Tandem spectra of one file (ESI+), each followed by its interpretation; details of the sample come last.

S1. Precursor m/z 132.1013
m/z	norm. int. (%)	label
132.1013	100	C6H14NO2+ precursor
111.0177	3
98.9961	7
92.9009	6
87.0148	10
86.0964	89	C5H12N+ (loss of CH2O2)
Result: C6H14NO2+; most likely C6H13NO2 as [M+H]+. No structure assigned. Observed at 8.0 min.
Chance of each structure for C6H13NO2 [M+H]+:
- Isoleucine, CCC(C)C(N)C(=O)O, p=0.30
- Leucine, CC(C)CC(N)C(=O)O, p=0.04
- something else, p=0.66

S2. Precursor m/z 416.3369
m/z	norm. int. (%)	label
416.3368	100	C23H46NO5+ precursor
398.3143	6
397.3047	17
281.1319	5
255.2120	10
254.2004	6
250.0146	3
184.0736	7	C9H12O4+•
160.1197	4
159.1167	4	C12H15+
145.0481	5	C6H9O4+
144.0999	4
133.0657	9
133.0015	3
125.0977	3
119.0852	17	C9H11+
113.0579	4
85.0289	13	C4H5O2+
Result: Lipid: CAR 16:0;O (C23H45NO5, [M+H]+). Observed at 8.0 min.

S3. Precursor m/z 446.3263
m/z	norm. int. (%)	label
446.3268	100	C27H44NO4+ precursor
444.3699	2
444.3145	1
444.2256	2
443.3659	3
382.9973	2
374.0962	1
304.1430	2
184.0738	3	C12H10NO+
159.1241	2
149.0936	2
145.0706	1
133.1065	1
107.0853	3	C8H11+
105.0628	1
93.0708	2
85.0284	13	C4H5O2+
81.0690	3	C6H9+
Result: Composition C27H44NO4+; not identified further. Observed at 8.1 min.

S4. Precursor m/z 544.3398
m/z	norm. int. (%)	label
544.3391	100	C28H51NO7P+ precursor
542.3209	2
526.3306	3	C28H49NO6P+ (loss of H2O)
361.2728	3	C23H37O3+ (loss of C5H14NO4P)
258.1085	2
185.0766	3
184.0728	60	C5H15NO4P+
166.0630	2
124.9993	4	C2H6O4P+
104.1065	18	C5H14NO+
86.0960	2
Result: [M+H]+ of LPC 20:4, C28H50NO7P (rule-based lipid annotation). Observed at 8.3 min.

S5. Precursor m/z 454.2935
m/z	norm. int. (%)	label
454.2954	90	C21H45NO7P+ precursor
437.2873	6
436.2822	25	C21H43NO6P+ (loss of H2O)
393.2392	6	C19H38O6P+ (loss of C2H7NO)
369.1883	2
314.2770	18
313.2729	100	C19H37O3+ (loss of C2H8NO4P)
283.2834	2
282.2773	12	C18H36NO+ (loss of C3H9O6P)
239.2400	3
216.0645	8
155.0066	4
142.0319	2
124.0178	2
Result: [M+H]+ of LPE 16:0, C21H44NO7P (rule-based lipid annotation). Observed at 8.4 min.

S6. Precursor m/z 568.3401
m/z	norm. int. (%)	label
568.3411	65	C30H51NO7P+ precursor
566.3333	4
565.2718	4
552.2437	2
550.3183	2
509.2146	3
507.2448	3
503.1868	2
393.7534	3
386.2879	3
385.2741	5	C25H37O3+ (loss of C5H14NO4P)
362.2772	2
308.0723	2
258.1068	3
185.0740	13
184.0726	100	C5H15NO4P+
125.0013	7
104.1067	2
Result: Fragments are those of a lysophosphatidylcholine. Mass fits LPC 22:6, C30H50NO7P, as [M+H]+. Observed at 8.2 min.

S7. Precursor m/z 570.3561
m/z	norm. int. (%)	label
570.3553	100	C30H53NO7P+ precursor
568.3417	5
552.3473	6
387.2920	3
258.1110	3
185.0771	5
184.0735	86	C5H15NO4P+
166.0627	2
124.9987	6	C2H6O4P+
105.1111	2
104.1060	23	C5H14NO+
Result: Lipid: LPC 22:5 (C30H52NO7P, [M+H]+). Observed at 8.4 min.

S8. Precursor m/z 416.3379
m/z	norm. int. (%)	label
416.3366	100	C23H46NO5+ precursor
414.3745	2
399.3169	3
397.3128	4
390.1906	2
373.1918	2
339.2517	6	C20H35O4+ (loss of C3H11NO)
255.2094	2
179.0487	2
173.1304	2
169.1010	2	C13H13+
145.0496	3	C6H9O4+
144.1006	4	C7H14NO2+
133.0983	2
120.0846	3
119.0850	8	C9H11+
95.0687	2
85.0276	21	C4H5O2+
Result: Level 3: CAR 16:0;O | C23H45NO5 | [M+H]+. Observed at 7.9 min.

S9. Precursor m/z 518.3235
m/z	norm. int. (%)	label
518.3260	83	C26H49NO7P+ precursor
516.3066	86
511.7762	5
511.2597	12
509.7242	5
497.2268	5
493.0680	4
458.2334	6
457.2341	36
438.7048	5
311.2618	12
309.0919	4
308.0912	14
184.0731	100	C5H15NO4P+
176.0667	5
166.0630	9	C5H13NO3P+
104.1062	23	C5H14NO+
86.0958	9	C5H12N+
Result: [M+H]+ of LPC 18:3, C26H48NO7P (rule-based lipid annotation). Observed at 7.9 min.

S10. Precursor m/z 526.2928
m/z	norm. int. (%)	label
526.2927	100	C27H45NO7P+ precursor
524.2726	4
523.3547	4
509.2825	2
508.2816	23	C27H43NO6P+ (loss of H2O)
386.2797	10	C21H41NO3P+ (loss of C6H4O4)
385.2721	40	C25H37O3+ (loss of C2H8NO4P)
354.2836	4
311.2341	2
216.0611	3	C5H15NO6P+
185.0768	2
184.0741	5	C12H10NO+
145.1025	3
133.1016	4	C10H13+
131.0853	2	C10H11+
124.0153	2	C2H7NO3P+
105.0681	2
93.0684	2
Result: Composition C27H45NO7P+; not identified further. Observed at 8.2 min.

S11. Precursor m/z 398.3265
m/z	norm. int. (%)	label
398.3259	100	C23H44NO4+ precursor
396.2899	1
379.3207	1
340.2472	2	C19H34NO4+ (loss of C4H10)
339.2525	4	C20H35O4+ (loss of C3H9N)
283.1835	1
269.1788	1
237.2210	1	C16H29O+ (loss of C7H15NO3)
184.0770	1
149.1313	2	C11H17+
144.1008	3	C7H14NO2+
135.1149	2
125.0944	1
121.1023	1
109.1019	2	C8H13+
86.0317	1
85.0277	31	C4H5O2+
83.0864	1
Result: Level 3: CAR 16:1 | C23H43NO4 | [M+H]+. Observed at 8.2 min.

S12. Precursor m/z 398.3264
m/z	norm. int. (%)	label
398.3262	100	C23H44NO4+ precursor
388.1975	1
379.3136	5
340.2571	2
339.2615	4
324.0663	1
283.1873	1
255.2080	1
238.2214	1
220.2221	1
192.9003	1
151.0754	2	C9H11O2+
144.1003	2	C7H14NO2+
121.0979	3
107.0848	1	C8H11+
86.0300	1
85.0284	32	C4H5O2+
83.0862	1
Result: Composition C23H44NO4+; not identified further. Observed at 8.3 min.

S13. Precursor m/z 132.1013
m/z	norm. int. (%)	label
132.1013	88	C6H14NO2+ precursor
122.9660	6
115.9609	6
112.0175	10
87.1018	23
86.0955	100	C5H12N+ (loss of CH2O2)
Result: C6H14NO2+; most likely C6H13NO2 as [M+H]+. No structure assigned. Class: Carboxylic acids and derivatives. Observed at 8.0 min.
Chance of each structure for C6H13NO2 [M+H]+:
- Leucine, CC(C)CC(N)C(=O)O, p=0.30
- something else, p=0.70

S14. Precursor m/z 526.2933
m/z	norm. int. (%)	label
526.2913	28	C27H45NO7P+ precursor
387.2791	6
386.2757	26
385.2732	100	C25H37O3+ (loss of C2H8NO4P)
354.2785	3
216.0572	2
184.0727	3
145.1022	2
131.0854	2
119.0824	3
105.0698	2
93.0690	3
91.0540	3
79.0535	3
Result: Lipid: LPE 22:6 (C27H44NO7P, [M+H]+). Double-bond position and branching are not determined. Observed at 8.1 min.

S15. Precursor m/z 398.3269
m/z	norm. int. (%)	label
398.3268	100	C23H44NO4+ precursor
396.2711	1
395.7633	1
379.3181	1
372.9987	1
350.2802	1
340.2547	1
340.2219	1
339.2523	5	C20H35O4+ (loss of C3H9N)
237.2132	1
184.0752	2
162.1093	1
144.1022	2	C7H14NO2+
137.1309	1	C10H17+
86.0936	1
86.0285	1
85.0276	23	C4H5O2+
81.0677	1
Result: [M+H]+ of CAR 16:1, C23H43NO4 (rule-based lipid annotation). Observed at 8.3 min.

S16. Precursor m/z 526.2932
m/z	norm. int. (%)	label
526.2928	24	C27H45NO7P+ precursor
524.2744	4
387.2796	4
386.2780	21
385.2741	100	C25H37O3+ (loss of C2H8NO4P)
354.2787	2
133.1007	3
131.0854	3
93.0692	3
91.0529	2
Result: Lipid: LPE 22:6 (C27H44NO7P, [M+H]+). Observed at 8.1 min.

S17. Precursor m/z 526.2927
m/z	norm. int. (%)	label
526.2925	30	C27H45NO7P+ precursor
524.2727	2
387.2784	3
386.2767	24
385.2735	100	C25H37O3+ (loss of C2H8NO4P)
Result: lysophosphatidylethanolamine; LPE 22:6; C27H44NO7P; [M+H]+. Observed at 8.1 min.

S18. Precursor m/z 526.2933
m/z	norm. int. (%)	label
526.2903	71	C27H45NO7P+ precursor
411.0180	7
387.2741	5
386.2775	35
385.2735	100	C25H37O3+ (loss of C2H8NO4P)
385.1709	5
383.2614	7
308.0932	9
277.0254	5	C13H10O5P+
236.0872	5
216.0642	6	C12H10NO3+
185.0580	6
184.0741	16	C12H10NO+
183.1242	6
133.0983	8
131.0835	10
124.9996	5	C2H6O4P+
107.0848	5	C8H11+
Result: Composition C27H45NO7P+; not identified further. Observed at 8.1 min.

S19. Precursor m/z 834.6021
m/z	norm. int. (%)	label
834.5998	26	C48H85NO8P+ precursor
516.3031	4	C26H47NO7P+
457.2284	3
317.2094	2
185.0730	6
184.0729	100	C5H15NO4P+
129.1003	3
125.0006	9
86.0964	4	C5H12N+
Result: phosphatidylcholine; PC 40:6; C48H84NO8P; [M+H]+. Observed at 7.9 min.

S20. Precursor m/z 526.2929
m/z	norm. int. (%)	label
526.2924	100	C27H45NO7P+ precursor
524.2737	5
509.2852	3
508.2824	19	C27H43NO6P+ (loss of H2O)
483.2554	1
481.2312	3	C25H38O7P+ (loss of C2H7N)
386.2764	8
385.2729	32	C25H37O3+ (loss of C2H8NO4P)
354.2782	3	C24H36NO+ (loss of C3H9O6P)
311.2355	2
216.0615	2	C5H15NO6P+
198.0526	1	C5H13NO5P+
173.0205	2	C3H10O6P+
147.1159	1
145.1013	1
131.0851	1
119.0847	1	C9H11+
93.0696	1
Result: [M+H]+ of LPE 22:6, C27H44NO7P (rule-based lipid annotation). Observed at 8.2 min.

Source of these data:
Organism: Mus musculus
Acquired on: maXis
Health: autism spectrum disorder model
Study: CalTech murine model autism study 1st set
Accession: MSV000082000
